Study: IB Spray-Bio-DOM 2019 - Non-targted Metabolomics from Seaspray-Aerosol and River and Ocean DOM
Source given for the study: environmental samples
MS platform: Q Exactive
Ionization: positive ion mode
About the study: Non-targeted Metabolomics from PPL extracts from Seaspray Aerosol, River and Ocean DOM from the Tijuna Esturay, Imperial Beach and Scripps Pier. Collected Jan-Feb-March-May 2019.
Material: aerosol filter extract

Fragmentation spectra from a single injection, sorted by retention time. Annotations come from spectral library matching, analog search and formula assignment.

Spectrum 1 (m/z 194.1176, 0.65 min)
dominant (over 33%): 194.1172 [C11H16NO2+ (precursor)]
intermediate (8 to 33%): 134.0965 [C9H12N+ (C2H4O2 lost)],135.0441 [C8H7O2+ (C3H9N lost)],148.1121 [C10H14N+ (CH2O2 lost)],176.1070 [C11H14NO+ (H2O lost)]
minor (up to 8%): 81.0701 [C6H9+],95.0855 [C7H11+ (C4H5NO2 lost)],107.0491 [C7H7O+ (C4H9NO lost)],120.0807 [C8H10N+ (C3H6O2 lost)],121.0887,122.0193,136.0757 [C8H10NO+ (C3H6O lost)],136.1120 [C9H14N+ (C2H2O2 lost)],138.0913 [C8H12NO+ (C3H4O lost)],149.1071,152.1071 [C9H14NO+ (C2H2O lost)],162.0913 [C10H12NO+ (CH4O lost)],171.0443,177.1018
Which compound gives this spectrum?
The ion is C11H16NO2+. (p = 0.99)

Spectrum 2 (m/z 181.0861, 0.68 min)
dominant (over 33%): 123.0806,181.0857 [C10H13O3+ (precursor)]
intermediate (8 to 33%): 93.0701 [C7H9+ (C3H4O3 lost)],107.0493 [C7H7O+ (C3H6O2 lost)],109.0762,113.0599 [C6H9O2+ (C4H4O lost)],113.0961,121.0649 [C8H9O+ (C2H4O2 lost)],121.0761,123.0915,135.0805 [C9H11O+ (CH2O2 lost)],135.0917,149.0598 [C9H9O2+ (CH4O lost)],149.0712,149.0972,149.1173,163.0748 [C10H11O2+ (H2O lost)],163.0863,163.0956,163.1115,163.1234,167.0402
minor (up to 8%): 83.0606,91.0543 [C7H7+ (C3H6O3 lost)],95.0493 [C6H7O+ (C4H6O2 lost)],95.0605,97.0762,103.0544 [C8H7+ (C2H6O3 lost)],107.0856 [C8H11+ (C2H2O3 lost)],135.1005,138.1153,139.0755 [C8H11O2+ (C2H2O lost)],139.0867,139.9242,157.9347,166.0625
Identity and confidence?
The ion is C10H13O3+. (p = 1.00).
Possible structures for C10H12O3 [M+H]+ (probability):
- Ethyl (R)-(-)-mandelate, CCOC(=O)C(O)c1ccccc1, p=0.07
- 2-methoxy-3,5,6-trimethylcyclohexa-2,5-diene-1,4-dione, COC1=C(C)C(=O)C(C)=C(C)C1=O, p=0.05
- not listed, p=0.88

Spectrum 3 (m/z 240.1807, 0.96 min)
dominant (over 33%): 89.0598 [C4H9O2+],133.0861,195.1230 [C8H19O5+ (C2H7N lost)]
intermediate (8 to 33%): 222.0754,222.1112
minor (up to 8%): 84.0446,85.0285 [C4H5O2+],107.0704 [C4H11O3+],148.0756,151.0966 [C6H15O4+ (C4H11NO lost)],177.1126 [C8H17O4+ (C2H9NO lost)],180.1381,194.0803,222.1468
Annotation?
Likely formula C10H22O5 ([M+NH4]+, ion C10H26NO5+). (p = 0.91).
Possible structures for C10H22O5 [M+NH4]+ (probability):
- 3,6,9,12-Tetraoxatetradecan-1-ol, CCOCCOCCOCCOCCO, p=0.43
- not listed, p=0.57

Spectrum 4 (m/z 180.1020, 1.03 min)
dominant (over 33%): 180.1016 [C10H14NO2+ (precursor)]
intermediate (8 to 33%): 134.0965 [C9H12N+ (CH2O2 lost)],162.0914 [C10H12NO+ (H2O lost)]
minor (up to 8%): 97.9914,106.0654 [C7H8N+ (C3H6O2 lost)],109.0286 [C6H5O2+ (C4H9N lost)],116.0021,120.0809 [C8H10N+ (C2H4O2 lost)],121.0888,122.0966 [C8H12N+ (C2H2O2 lost)],134.0601 [C8H8NO+ (C2H6O lost)],135.0634,136.0759 [C8H10NO+ (C2H4O lost)],138.0915 [C8H12NO+ (C2H2O lost)],148.0757 [C9H10NO+ (CH4O lost)],148.1124,152.0707 [C8H10NO2+ (C2H4 lost)],152.0822,162.0552,162.1277,163.0587
Which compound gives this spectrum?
Likely formula C10H13NO2 ([M+H]+, ion C10H14NO2+). (p = 0.90).
Possible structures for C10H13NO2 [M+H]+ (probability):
- fusaric acid, CCCCc1ccc(C(=O)O)nc1, p=0.19
- 3-(5-ethyl-2-pyridinyl)propanoic acid, CCc1ccc(CCC(=O)O)nc1, p=0.04
- not listed, p=0.77

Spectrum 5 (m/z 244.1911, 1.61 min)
dominant (over 33%): 144.1022 [C7H14NO2+],244.1912 [C13H26NO3+ (precursor)]
intermediate (8 to 33%): 87.0443 [C4H7O2+],104.0707 [C4H10NO2+],226.0512
minor (up to 8%): 81.0700 [C6H9+],84.0811 [C5H10N+],85.0285 [C4H5O2+],85.0651 [C5H9O+],86.0967 [C5H12N+],95.0493 [C6H7O+],99.0441 [C5H7O2+],102.0915 [C5H12NO+],107.0494 [C7H7O+],111.0442 [C6H7O2+],121.0650 [C8H9O+],123.1172 [C9H15+],138.0550,188.1285 [C9H18NO3+ (C4H8 lost)],209.0813,221.0393,226.0721,226.1051,226.1417
Annotation?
Likely formula C13H25NO3 ([M+H]+, ion C13H26NO3+). (p = 0.92).
Possible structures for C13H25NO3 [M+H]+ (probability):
- CC(=O)OCCN1C(C)(C)CC(O)CC1(C)C (in silico), p=0.13
- CC1(C)CC(O)CC(C)(C)N1CCCC(=O)O, p=0.06
- not listed, p=0.81

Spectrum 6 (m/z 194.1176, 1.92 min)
dominant (over 33%): 194.1174 [C11H16NO2+ (precursor)]
intermediate (8 to 33%): 134.0965 [C9H12N+ (C2H4O2 lost)],135.0441 [C8H7O2+ (C3H9N lost)],148.1121 [C10H14N+ (CH2O2 lost)],176.1070 [C11H14NO+ (H2O lost)]
minor (up to 8%): 91.0543 [C7H7+],95.0492 [C6H7O+ (C5H9NO lost)],107.0492 [C7H7O+ (C4H9NO lost)],120.0809 [C8H10N+ (C3H6O2 lost)],122.0601 [C7H8NO+ (C4H8O lost)],148.0394,148.0756 [C9H10NO+ (C2H6O lost)],149.0806,149.1071,150.0917 [C9H12NO+ (C2H4O lost)],153.0548,162.0915 [C10H12NO+ (CH4O lost)],166.0976,176.0340,176.0707,177.0186,177.1024
Which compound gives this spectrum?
The ion is C11H16NO2+. (p = 0.99)

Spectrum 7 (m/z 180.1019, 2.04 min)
dominant (over 33%): 120.0808 [C8H10N+ (C2H4O2 lost)],180.1020 [C10H14NO2+ (precursor)]
minor (up to 8%): 122.0964 [C8H12N+ (C2H2O2 lost)],138.0914 [C8H12NO+ (C2H2O lost)],148.1121,162.0549,162.1278
What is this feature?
The ion is C10H14NO2+. (p = 1.00)

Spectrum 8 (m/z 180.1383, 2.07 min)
dominant (over 33%): 120.0808 [C8H10N+ (C3H8O lost)],180.1380 [C11H18NO+ (precursor)]
intermediate (8 to 33%): 138.0914 [C8H12NO+ (C3H6 lost)]
minor (up to 8%): 122.0964 [C8H12N+ (C3H6O lost)],148.1121 [C10H14N+ (CH4O lost)],162.1278 [C11H16N+ (H2O lost)]
Identity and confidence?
The ion is C11H18NO+. (p = 1.00)

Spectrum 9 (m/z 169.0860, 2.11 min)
dominant (over 33%): 95.0492 [C6H7O+ (C3H6O2 lost)],95.0856 [C7H11+ (C2H2O3 lost)],109.0649 [C7H9O+ (C2H4O2 lost)],123.0441 [C7H7O2+ (C2H6O lost)],123.0805,151.0755 [C9H11O2+ (H2O lost)],169.0862 [C9H13O3+ (precursor)]
intermediate (8 to 33%): 79.0544 [C6H7+ (C3H6O3 lost)],81.0337 [C5H5O+ (C4H8O2 lost)],81.0701 [C6H9+ (C3H4O3 lost)],85.0286 [C4H5O2+ (C5H8O lost)],85.0761,97.0649 [C6H9O+ (C3H4O2 lost)],99.0441 [C5H7O2+ (C4H6O lost)],105.0699 [C8H9+ (CH2O2 + H2O lost)],107.0856 [C8H11+ (CH2O3 lost)],109.0285 [C6H5O2+ (C3H8O lost)],111.0441 [C6H7O2+ (C3H6O lost)],125.0598 [C7H9O2+ (C2H4O lost)],127.0390 [C6H7O3+ (C3H6 lost)],127.0754 [C7H11O2+ (C2H2O lost)],133.0648 [C9H9O+ (2 H2O lost)],137.0237,141.0548 [C7H9O3+ (C2H4 lost)],141.0911 [C8H13O2+ (CO lost)],151.0394,151.1229
minor (up to 8%): 83.0493 [C5H7O+ (C4H6O2 lost)],91.0543 [C7H7+ (C2H6O3 lost)],93.0699 [C7H9+ (C2H4O3 lost)],99.0805 [C6H11O+ (C3H2O2 lost)],107.0492 [C7H7O+ (C2H6O2 lost)],111.0804 [C7H11O+ (C2H2O2 lost)],113.0597 [C6H9O2+ (C3H4O lost)],124.0758,137.1074
Annotation?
The ion is C9H13O3+. (p = 1.00).
Possible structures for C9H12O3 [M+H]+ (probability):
- 3-methyl-2-(3-oxobutyl)-2H-furan-5-one, CC(=O)CCC1OC(=O)C=C1C, p=0.16
- Epoxyoxophorone, CC1(C)CC(=O)C2OC2(C)C1=O, p=0.04
- 2-(3-oxobutyl)cyclopentane-1,3-dione, CC(=O)CCC1C(=O)CCC1=O, p=0.03
- CC(=O)CCC1=C(C)COC1=O (in silico), p=0.03
- not listed, p=0.74

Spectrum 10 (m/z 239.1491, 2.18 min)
dominant (over 33%): 89.0598 [C4H9O2+],133.0860
minor (up to 8%): 107.0855 [C8H11+],143.0703 [C7H11O3+ (C3H12O3 lost)]
Which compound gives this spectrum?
The ion is C10H23O6+. May be an in-source fragment. (p = 1.00)

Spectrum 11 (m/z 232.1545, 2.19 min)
dominant (over 33%): 85.0286 [C4H5O2+],96.0445 [C5H6NO+],137.0598 [C8H9O2+ (C3H13NO2 lost)],232.1547 [C11H22NO4+ (precursor)]
intermediate (8 to 33%): 173.0810 [C8H13O4+ (C3H9N lost)],197.0809
minor (up to 8%): 110.0601 [C6H8NO+],151.0755 [C9H11O2+ (C2H11NO2 lost)],179.0704
Best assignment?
Lipid: CAR 4:0 (C11H21NO4, [M+H]+). The spectrum gives chain length, not branching or attachment site.

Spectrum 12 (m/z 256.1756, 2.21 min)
dominant (over 33%): 89.0598 [C4H9O2+],133.0860,239.1492 [C10H23O6+ (NH3 lost)]
intermediate (8 to 33%): 177.1123 [C8H17O4+ (C2H9NO2 lost)]
minor (up to 8%): 151.0966 [C6H15O4+],195.1229 [C8H19O5+ (C2H7NO lost)]
What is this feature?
[M+NH4]+ of C10H22O6: pentaethylene glycol, OCCOCCOCCOCCOCCO. Class: Organooxygen compounds. (p = 0.91).
Possible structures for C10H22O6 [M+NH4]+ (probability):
- pentaethylene glycol, OCCOCCOCCOCCOCCO, p=0.91
- not listed, p=0.09

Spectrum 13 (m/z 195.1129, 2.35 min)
dominant (over 33%): 195.1128 [C10H15N2O2+ (precursor)]
intermediate (8 to 33%): 98.0601 [C5H8NO+ (C5H7NO lost)],177.0183
minor (up to 8%): 79.0544 [C6H7+],89.0598,91.0543 [C7H7+],93.0699 [C7H9+],95.0492 [C6H7O+],107.0492 [C7H7O+ (C3H8N2O lost)],109.0649 [C7H9O+ (C3H6N2O lost)],121.0648 [C8H9O+ (C2H6N2O lost)],125.0598 [C7H9O2+ (C3H6N2 lost)],133.0283,133.0860,135.0442 [C8H7O2+ (C2H8N2 lost)],135.0805 [C9H11O+ (CH4N2O lost)],135.0918 [C8H11N2+ (C2H4O2 lost)],139.0755 [C8H11O2+ (C2H4N2 lost)],149.0599 [C9H9O2+ (CH6N2 lost)],149.0962,151.0755 [C9H11O2+ (CH4N2 lost)],151.1229 [C9H15N2+ (CO2 lost)],153.0548,163.0852,167.0703,177.0520,177.1107,177.1381
Identity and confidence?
The ion is C10H15N2O2+. (p = 0.98)

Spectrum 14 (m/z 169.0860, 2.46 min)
dominant (over 33%): 81.0700 [C6H9+ (C3H4O3 lost)],105.0699 [C8H9+ (CH2O2 + H2O lost)],109.0648 [C7H9O+ (C2H4O2 lost)],111.0440 [C6H7O2+ (C3H6O lost)],123.0804,151.0753 [C9H11O2+ (H2O lost)],169.0862 [C9H13O3+ (precursor)]
intermediate (8 to 33%): 79.0544 [C6H7+ (C3H6O3 lost)],95.0491 [C6H7O+ (C3H6O2 lost)],95.0855 [C7H11+ (C2H2O3 lost)],99.0441 [C5H7O2+ (C4H6O lost)],107.0855 [C8H11+ (CH2O3 lost)],123.0441 [C7H7O2+ (C2H6O lost)],133.0647 [C9H9O+ (2 H2O lost)],141.0546 [C7H9O3+ (C2H4 lost)]
minor (up to 8%): 83.0492 [C5H7O+ (C4H6O2 lost)],91.0542 [C7H7+ (C2H6O3 lost)],125.0597 [C7H9O2+ (C2H4O lost)],125.0961 [C8H13O+ (CO2 lost)],127.0753 [C7H11O2+ (C2H2O lost)],141.0910 [C8H13O2+ (CO lost)],151.1230
What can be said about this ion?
The ion is C9H13O3+. (p = 1.00).
Possible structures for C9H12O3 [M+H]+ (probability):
- 3-methyl-2-(3-oxobutyl)-2H-furan-5-one, CC(=O)CCC1OC(=O)C=C1C, p=0.16
- Epoxyoxophorone, CC1(C)CC(=O)C2OC2(C)C1=O, p=0.04
- 2-(3-oxobutyl)cyclopentane-1,3-dione, CC(=O)CCC1C(=O)CCC1=O, p=0.03
- CC(=O)CCC1=C(C)COC1=O (in silico), p=0.03
- not listed, p=0.74

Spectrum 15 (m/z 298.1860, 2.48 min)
dominant (over 33%): 84.0572,87.0442 [C4H7O2+],89.0598 [C4H9O2+],103.0391 [C4H7O3+],111.0806 [C7H11O+],121.0861,131.0704 [C6H11O3+],133.0861,154.0989,207.1229 [C9H19O5+ (C3H9NO2 lost)],253.1285 [C10H21O7+ (C2H7N lost)]
intermediate (8 to 33%): 93.0699 [C7H9+],94.0779,109.0651 [C7H9O+],114.0913,121.0650 [C8H9O+],136.0619,139.0753 [C8H11O2+],147.0654 [C6H11O4+],151.0962 [C6H15O4+],153.0907 [C9H13O2+],175.0973,186.0886,221.1483,235.1180 [C10H19O6+ (C2H9NO lost)],240.1597,280.1191,280.1562
minor (up to 8%): 95.0491 [C6H7O+],99.0441 [C5H7O2+],112.0885,113.0597 [C6H9O2+],114.0666,125.0596 [C7H9O2+],170.0573,209.1289
Identity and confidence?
The ion is C12H28NO7+. (p = 0.94).
Possible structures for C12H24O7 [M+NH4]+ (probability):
- CCOC(=O)COCCOCCOCCOCCO, p=0.10
- not listed, p=0.90

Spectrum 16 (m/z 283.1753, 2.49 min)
dominant (over 33%): 89.0598 [C4H9O2+],133.0860
intermediate (8 to 33%): 283.1761 [C12H27O7+ (precursor)]
minor (up to 8%): 99.0441,111.0441,137.0600,177.1147,265.0707
Annotation?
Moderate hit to Hexaethylene glycol, OCCOCCOCCOCCOCCOCCO; C12H26O7 as [M+H]+. The formula is firmer than the structure.

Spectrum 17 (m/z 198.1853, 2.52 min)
dominant (over 33%): 198.1852 [C12H24NO+ (precursor)]
intermediate (8 to 33%): 81.0701 [C6H9+],100.1121 [C6H14N+ (C6H10O lost)]
minor (up to 8%): 79.0544 [C6H7+],83.0856 [C6H11+],84.0445 [C4H6NO+],95.0492 [C6H7O+],98.0965 [C6H12N+],99.0805 [C6H11O+ (C6H13N lost)],116.1070 [C6H14NO+ (C6H10 lost)],180.0999,180.1382
Which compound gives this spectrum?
Likely formula C12H23NO ([M+H]+, ion C12H24NO+). (p = 0.90)

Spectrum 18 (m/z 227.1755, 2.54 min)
dominant (over 33%): 227.1756 [C12H23N2O2+ (precursor)]
intermediate (8 to 33%): 96.0808 [C6H10N+],114.0914 [C6H12NO+],209.1650 [C12H21N2O+ (H2O lost)]
minor (up to 8%): 79.0544 [C6H7+],89.0598,90.0631,93.0700 [C7H9+],95.0492 [C6H7O+],97.0649 [C6H9O+],99.0442 [C5H7O2+],103.0754 [C5H11O2+],104.0787,107.0492 [C7H7O+],107.0856 [C8H11+],109.0649 [C7H9O+],111.0442 [C6H7O2+],113.1074 [C6H13N2+],121.0649 [C8H9O+],123.0806,125.0598 [C7H9O2+],134.0893,135.0805 [C9H11O+ (C3H12N2O lost)],139.0393,139.0756 [C8H11O2+ (C4H12N2 lost)],149.0600,153.0549,163.0753,165.0899,167.0340,167.0704,181.0500,181.0858,191.0702,209.0807,210.1419
Annotation?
The ion is C12H23N2O2+. (p = 0.97)
